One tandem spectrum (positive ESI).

spec = Spectrum(id="S1", z="1+", precursor=304.2846, mzs=np.array([79.055,81.071,83.049,83.086,85.102,86.061,93.070,95.086,107.086,109.102,118.086,122.082,123.081,145.102,157.100,171.117,183.117,185.132,213.128,223.148,227.107,227.143,229.121,233.154,241.159,244.142,250.253,256.263,258.156,268.264,269.156,286.150,286.187,286.273,287.165,304.285]), intensities=np.array([3,6,2,3,5,5,4,6,5,3,5,52,3,4,4,3,12,2,2,3,3,4,3,3,10,3,2,7,6,9,8,5,6,11,17,100]), annotation=["C6H7+","C6H9+","C5H7O+","C6H11+","C6H13+","C4H8NO+","C7H9+","C7H11+","C8H11+","C8H13+","C5H12NO2+","C4H12NO3+","C8H11O+","","","","","","","","","","","","","","C17H32N+","C16H34NO+","","C17H34NO+","","","","","","C17H38NO3+ (precursor)"])
Assignment: Composition C17H38NO3+; not identified further. (p = 0.92). Elutes at 9.3 min.

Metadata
Source given for the study: environmental samples
Mass spectrometer: Q Exactive
Preparation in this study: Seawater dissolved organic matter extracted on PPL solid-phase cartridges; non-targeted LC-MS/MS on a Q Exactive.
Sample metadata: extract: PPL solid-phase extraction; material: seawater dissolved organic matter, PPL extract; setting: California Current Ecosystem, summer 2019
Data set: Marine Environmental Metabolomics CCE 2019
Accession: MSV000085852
